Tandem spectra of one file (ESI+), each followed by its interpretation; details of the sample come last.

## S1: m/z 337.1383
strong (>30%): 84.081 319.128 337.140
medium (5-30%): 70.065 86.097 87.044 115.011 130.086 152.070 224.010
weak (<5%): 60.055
Best formula C16H20N2O6 as [M+H]+; not identified further. RT 0.4 min.
Peak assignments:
  70.065 = C4H8N+
  84.081 = C5H10N+
  86.097 = C5H12N+
  87.044 = C4H7O2+
  130.086 = C6H12NO2+
  152.070 = C8H10NO2+
  319.128 = C16H19N2O5+ loss of H2O
  337.140 = C16H21N2O6+ precursor

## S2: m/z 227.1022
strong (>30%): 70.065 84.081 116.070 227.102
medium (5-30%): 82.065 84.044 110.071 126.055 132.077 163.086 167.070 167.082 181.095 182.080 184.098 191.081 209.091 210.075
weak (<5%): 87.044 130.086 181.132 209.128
Composition C10H15N2O4+; not identified further. Likely class: Carboxylic acids and derivatives. RT 0.5 min.
Peak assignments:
  70.065 = C4H8N+
  82.065 = C5H8N+
  84.044 = C4H6NO+
  84.081 = C5H10N+
  87.044 = C4H7O2+
  116.070 = C5H10NO2+
  126.055 = C6H8NO2+
  130.086 = C6H12NO2+ loss of C4H3NO2
  163.086 = C9H11N2O+ loss of CH2O2 + H2O
  167.070 = C9H11O3+ loss of CH4N2O
  167.082 = C8H11N2O2+ loss of C2H4O2
  184.098 = C9H14NO3+ loss of HNCO
  191.081 = C10H11N2O2+ loss of 2 H2O
  210.075 = C10H12NO4+ loss of NH3
  227.102 = C10H15N2O4+ precursor

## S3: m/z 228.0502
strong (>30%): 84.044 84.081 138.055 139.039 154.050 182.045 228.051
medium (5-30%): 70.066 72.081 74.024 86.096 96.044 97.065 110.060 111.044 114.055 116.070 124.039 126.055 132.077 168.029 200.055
Ion C9H10NO6+, likely [M+H]+ of C9H9NO6; structure open. RT 0.5 min.
Peak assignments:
  74.024 = C2H4NO2+
  84.044 = C4H6NO+
  96.044 = C5H6NO+
  97.065 = C6H9O+
  110.060 = C6H8NO+
  111.044 = C6H7O2+
  114.055 = C5H8NO2+
  124.039 = C6H6NO2+
  126.055 = C6H8NO2+
  138.055 = C7H8NO2+ loss of C2H2O4
  139.039 = C7H7O3+ loss of C2H3NO3
  154.050 = C7H8NO3+ loss of C2H2O3
  168.029 = C7H6NO4+ loss of C2H4O2
  182.045 = C8H8NO4+ loss of CH2O2
  200.055 = C8H10NO5+ loss of CO
  228.051 = C9H10NO6+ precursor

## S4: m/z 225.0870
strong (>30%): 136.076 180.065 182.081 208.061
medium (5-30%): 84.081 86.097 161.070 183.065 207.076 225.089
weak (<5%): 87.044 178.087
Ion C10H13N2O4+, likely [M+H]+ of C10H12N2O4; structure open. RT 0.6 min.
Peak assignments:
  84.081 = C5H10N+
  87.044 = C4H7O2+
  136.076 = C8H10NO+ loss of C2H3NO3
  161.070 = C9H9N2O+ loss of CH2O2 + H2O
  180.065 = C9H10NO3+ loss of CH3NO
  182.081 = C9H12NO3+ loss of HNCO
  183.065 = C9H11O4+ loss of CH2N2
  207.076 = C10H11N2O3+ loss of H2O
  208.061 = C10H10NO4+ loss of NH3
  225.089 = C10H13N2O4+ precursor

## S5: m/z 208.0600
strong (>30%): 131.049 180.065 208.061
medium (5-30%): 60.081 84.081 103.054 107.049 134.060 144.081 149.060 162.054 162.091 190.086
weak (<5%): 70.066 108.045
Composition C10H10NO4+; not identified further. RT 0.6 min.
Peak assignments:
  103.054 = C8H7+
  107.049 = C7H7O+
  108.045 = C6H6NO+
  131.049 = C9H7O+ loss of CH3NO3
  134.060 = C8H8NO+ loss of C2H2O3
  149.060 = C9H9O2+ loss of CHNO2
  162.054 = C9H8NO2+ loss of CH2O2
  180.065 = C9H10NO3+ loss of CO
  208.061 = C10H10NO4+ precursor

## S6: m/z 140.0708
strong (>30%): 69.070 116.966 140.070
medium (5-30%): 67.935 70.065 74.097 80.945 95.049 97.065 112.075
Composition C7H10NO2+; not identified further. RT 0.7 min.
Peak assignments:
  69.070 = C5H9+ loss of C2HNO2
  70.065 = C4H8N+ loss of C3H2O2
  95.049 = C6H7O+ loss of CH3NO
  97.065 = C6H9O+ loss of HNCO
  112.075 = C6H10NO+ loss of CO
  140.070 = C7H10NO2+ precursor

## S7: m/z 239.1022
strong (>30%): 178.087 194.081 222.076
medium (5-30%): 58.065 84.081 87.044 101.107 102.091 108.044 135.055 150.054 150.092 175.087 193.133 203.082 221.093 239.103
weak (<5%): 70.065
Composition C11H15N2O4+; not identified further. RT 0.7 min.
Structure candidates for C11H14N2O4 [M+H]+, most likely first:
  Nc1ccc(O)c(C(=O)NCCCC(=O)O)c1 (in silico), p=15%
  something else, p=85%
Peak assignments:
  58.065 = C3H8N+
  70.065 = C4H8N+
  84.081 = C5H10N+
  87.044 = C4H7O2+
  102.091 = C5H12NO+
  108.044 = C6H6NO+
  135.055 = C7H7N2O+
  150.054 = C8H8NO2+ loss of C3H7NO2
  150.092 = C9H12NO+ loss of C2H3NO3
  175.087 = C10H11N2O+ loss of CH2O2 + H2O
  178.087 = C10H12NO2+ loss of CH3NO2
  194.081 = C10H12NO3+ loss of CH3NO
  203.082 = C11H11N2O2+ loss of 2 H2O
  221.093 = C11H13N2O3+ loss of H2O
  222.076 = C11H12NO4+ loss of NH3
  239.103 = C11H15N2O4+ precursor

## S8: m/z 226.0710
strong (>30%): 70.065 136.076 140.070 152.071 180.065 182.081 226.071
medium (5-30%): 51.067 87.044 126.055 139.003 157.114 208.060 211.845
Ion C10H12NO5+, likely [M+H]+ of C10H11NO5; structure open. RT 0.7 min.
Peak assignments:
  70.065 = C4H8N+
  87.044 = C4H7O2+
  126.055 = C6H8NO2+
  136.076 = C8H10NO+ loss of C2H2O4
  140.070 = C7H10NO2+ loss of C3H2O3
  152.071 = C8H10NO2+ loss of C2H2O3
  180.065 = C9H10NO3+ loss of CH2O2
  182.081 = C9H12NO3+ loss of CO2
  208.060 = C10H10NO4+ loss of H2O
  226.071 = C10H12NO5+ precursor

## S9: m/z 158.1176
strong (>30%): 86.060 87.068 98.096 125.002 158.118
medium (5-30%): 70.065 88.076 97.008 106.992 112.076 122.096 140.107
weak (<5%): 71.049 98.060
Ion C8H16NO2+, likely [M+H]+ of C8H15NO2; structure open. RT 0.7 min.
Peak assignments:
  70.065 = C4H8N+ loss of C4H8O2
  71.049 = C4H7O+ loss of C4H9NO
  86.060 = C4H8NO+ loss of C4H8O
  88.076 = C4H10NO+ loss of C4H6O
  98.060 = C5H8NO+ loss of C3H8O
  98.096 = C6H12N+ loss of C2H4O2
  112.076 = C6H10NO+ loss of C2H6O
  122.096 = C8H12N+ loss of 2 H2O
  140.107 = C8H14NO+ loss of H2O
  158.118 = C8H16NO2+ precursor

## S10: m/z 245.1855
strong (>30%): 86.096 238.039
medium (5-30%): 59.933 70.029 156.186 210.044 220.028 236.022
Ion C12H25N2O3+, likely [M+H]+ of C12H24N2O3; structure open. Likely class: Carboxylic acids and derivatives. RT 1.7 min.
Structure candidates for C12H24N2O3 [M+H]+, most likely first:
  Isoleucylisoleucine, CCC(C)C(N)C(=O)NC(C(=O)O)C(C)CC, p=8%
  H-Leu-Ile-OH, CCC(C)C(NC(=O)C(N)CC(C)C)C(=O)O, p=5%
  Leucylleucine, CC(C)CC(N)C(=O)NC(CC(C)C)C(=O)O, p=5%
  H-Ile-Leu-OH, CCC(C)C(N)C(=O)NC(CC(C)C)C(=O)O, p=4%
  something else, p=78%
Peak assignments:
  70.029 = C3H4NO+
  86.096 = C5H12N+

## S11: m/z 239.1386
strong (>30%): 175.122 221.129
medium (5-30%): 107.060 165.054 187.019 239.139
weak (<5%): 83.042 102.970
Composition C12H19N2O3+; not identified further. RT 2.2 min.
Structure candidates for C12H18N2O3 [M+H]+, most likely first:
  NCCCNC(Cc1ccc(O)cc1)C(=O)O, p=12%
  something else, p=88%
Peak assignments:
  107.060 = C6H7N2+
  165.054 = C9H9O3+ loss of C3H10N2
  175.122 = C11H15N2+ loss of CH2O2 + H2O
  221.129 = C12H17N2O2+ loss of H2O
  239.139 = C12H19N2O3+ precursor

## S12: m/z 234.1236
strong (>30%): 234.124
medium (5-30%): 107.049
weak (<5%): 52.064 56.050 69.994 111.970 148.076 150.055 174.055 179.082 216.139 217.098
Ion C12H16N3O2+, likely [M+H]+ of C12H15N3O2; structure open. RT 2.2 min.
Peak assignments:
  56.050 = C3H6N+
  107.049 = C7H7O+
  148.076 = C9H10NO+ loss of C3H6N2O
  150.055 = C8H8NO2+ loss of C4H8N2
  174.055 = C10H8NO2+ loss of C2H8N2
  179.082 = C9H11N2O2+ loss of C3H5N
  217.098 = C12H13N2O2+ loss of NH3
  234.124 = C12H16N3O2+ precursor

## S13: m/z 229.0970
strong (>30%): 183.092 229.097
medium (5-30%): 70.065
Ion formula probably C13H13N2O2+. RT 2.3 min.
Structure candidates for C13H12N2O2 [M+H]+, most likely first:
  CC1=NC(C(=O)O)Cc2c1[nH]c1ccccc21, p=32%
  something else, p=68%
Peak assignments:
  70.065 = C4H8N+
  183.092 = C12H11N2+ loss of CH2O2
  229.097 = C13H13N2O2+ precursor

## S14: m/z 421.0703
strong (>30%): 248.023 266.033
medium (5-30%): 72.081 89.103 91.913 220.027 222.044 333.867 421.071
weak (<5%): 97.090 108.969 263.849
Unknown. RT 2.4 min.

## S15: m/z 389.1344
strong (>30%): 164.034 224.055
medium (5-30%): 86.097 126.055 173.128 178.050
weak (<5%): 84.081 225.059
Ion C19H21N2O7+, likely [M+H]+ of C19H20N2O7; structure open. Likely class: Carboxylic acids and derivatives. RT 2.6 min.
Peak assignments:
  84.081 = C5H10N+
  86.097 = C5H12N+
  126.055 = C6H8NO2+
  164.034 = C8H6NO3+
  178.050 = C9H8NO3+
  224.055 = C10H10NO5+

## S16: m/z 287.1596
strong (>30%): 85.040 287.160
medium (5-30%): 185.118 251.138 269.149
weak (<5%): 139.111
Ion C13H23N2O5+, likely [M+H]+ of C13H22N2O5; structure open. RT 2.6 min.
Structure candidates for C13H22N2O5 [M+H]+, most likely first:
  O=C(O)CCCCCCCC(C(=O)O)C1CNC(=O)N1 (in silico), p=13%
  something else, p=87%
Peak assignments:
  85.040 = C3H5N2O+
  139.111 = C9H15O+
  185.118 = C10H17O3+
  251.138 = C13H19N2O3+ loss of 2 H2O
  269.149 = C13H21N2O4+ loss of H2O
  287.160 = C13H23N2O5+ precursor

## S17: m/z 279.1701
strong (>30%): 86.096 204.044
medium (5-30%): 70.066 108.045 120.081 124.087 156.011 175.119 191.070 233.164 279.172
Ion C15H23N2O3+, likely [M+H]+ of C15H22N2O3; structure open. Likely class: Carboxylic acids and derivatives. RT 2.6 min.
Structure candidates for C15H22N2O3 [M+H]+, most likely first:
  H-Ile-Phe, CCC(C)C(N)C(=O)NC(Cc1ccccc1)C(=O)O, p=16%
  H-Leu-Phe-OH, CC(C)CC(N)C(=O)NC(Cc1ccccc1)C(=O)O, p=12%
  something else, p=72%
Peak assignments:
  70.066 = C4H8N+
  86.096 = C5H12N+
  108.045 = C6H6NO+
  120.081 = C8H10N+
  191.070 = C11H11O3+ loss of C4H12N2
  233.164 = C14H21N2O+ loss of CH2O2
  279.172 = C15H23N2O3+ precursor

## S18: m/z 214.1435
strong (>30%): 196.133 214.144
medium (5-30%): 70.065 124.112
Composition C11H20NO3+; not identified further. RT 2.6 min.
Peak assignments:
  70.065 = C4H8N+
  124.112 = C8H14N+ loss of C3H6O3
  196.133 = C11H18NO2+ loss of H2O
  214.144 = C11H20NO3+ precursor

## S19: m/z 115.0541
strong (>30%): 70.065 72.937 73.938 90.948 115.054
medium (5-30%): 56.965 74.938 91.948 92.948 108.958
No confident match or formula. RT 2.7 min.

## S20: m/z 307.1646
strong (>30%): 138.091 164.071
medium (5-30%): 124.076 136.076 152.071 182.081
Composition C16H23N2O4+; not identified further. RT 3.0 min.
Peak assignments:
  124.076 = C7H10NO+
  136.076 = C8H10NO+
  138.091 = C8H12NO+
  152.071 = C8H10NO2+
  164.071 = C9H10NO2+
  182.081 = C9H12NO3+

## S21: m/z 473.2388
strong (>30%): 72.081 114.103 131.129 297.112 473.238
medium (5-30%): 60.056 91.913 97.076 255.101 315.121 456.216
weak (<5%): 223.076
Ion C24H33N4O6+, likely [M+H]+ of C24H32N4O6; structure open. RT 3.1 min.
Peak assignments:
  72.081 = C4H10N+
  97.076 = C5H9N2+
  114.103 = C5H12N3+
  131.129 = C5H15N4+
  223.076 = C15H11O2+
  255.101 = C16H15O3+
  297.112 = C18H17O4+
  473.238 = C24H33N4O6+ precursor

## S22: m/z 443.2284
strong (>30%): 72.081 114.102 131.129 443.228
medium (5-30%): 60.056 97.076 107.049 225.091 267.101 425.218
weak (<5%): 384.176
Ion C23H31N4O5+, likely [M+H]+ of C23H30N4O5; structure open. RT 3.1 min.
Peak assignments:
  72.081 = C4H10N+
  97.076 = C5H9N2+
  107.049 = C7H7O+
  114.102 = C5H12N3+
  131.129 = C5H15N4+
  225.091 = C15H13O2+
  267.101 = C17H15O3+
  425.218 = C23H29N4O4+ loss of H2O
  443.228 = C23H31N4O5+ precursor

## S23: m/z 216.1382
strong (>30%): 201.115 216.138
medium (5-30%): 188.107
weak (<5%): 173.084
Ion C14H18NO+, likely [M+H]+ of C14H17NO; structure open. RT 3.1 min.
Structure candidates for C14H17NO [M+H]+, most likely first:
  6-methoxy-4a-methyl-1,2,3,4-tetrahydrocarbazole, COc1ccc2c(c1)C1(C)CCCCC1=N2, p=6%
  7-methoxy-9-methyl-1,2,3,4-tetrahydrocarbazole, COc1ccc2c3c(n(C)c2c1)CCCC3, p=5%
  8-methoxy-5-methyl-2,3,4,9-tetrahydro-1H-carbazole, COc1ccc(C)c2c3c([nH]c12)CCCC3, p=5%
  COc1cc2c3c(c1)c(C)c(C)n3CCC2, p=4%
  8-methoxy-9-methyl-1,2,3,4-tetrahydrocarbazole, COc1cccc2c3c(n(C)c12)CCCC3, p=4%
  something else, p=76%
Peak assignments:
  188.107 = C12H14NO+ loss of C2H4
  201.115 = C13H15NO+•
  216.138 = C14H18NO+ precursor

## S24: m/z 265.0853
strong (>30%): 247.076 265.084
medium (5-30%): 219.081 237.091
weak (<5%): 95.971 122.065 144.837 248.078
Ion C17H13O3+, likely [M+H]+ of C17H12O3; structure open. RT 3.2 min.
Peak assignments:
  219.081 = C16H11O+ loss of CH2O2
  237.091 = C16H13O2+ loss of CO
  247.076 = C17H11O2+ loss of H2O
  265.084 = C17H13O3+ precursor

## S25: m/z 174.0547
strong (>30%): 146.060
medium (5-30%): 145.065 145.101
Composition C10H8NO2+; not identified further. RT 3.2 min.
Structure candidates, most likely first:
  (2-oxo-2,3-dihydro-1H-indol-3-yl)acetic acid, O=C(O)CC1C(O)=Nc2ccccc21 as [M+H-H2O]+, p=26%
  N-Phenylmaleimide, O=C1C=CC(=O)N1c1ccccc1 as [M+H]+, p=4%
  something else, p=70%
Peak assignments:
  146.060 = C9H8NO+ loss of CO

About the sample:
Organism: Mus musculus
Instrument: Q Exactive
Run details: treatment: vehicle (borate-buffered saline); social defeat: SHC; setting: normal light:dark cycle; latitude and longitude as deposited: 40.10 N, 107.25 W; time: day 48; material: feces; strain: C57BL/6N; method: C18 reverse phase, positive mode, Q Exactive
Data set: ONR Primary - Stool
Accession: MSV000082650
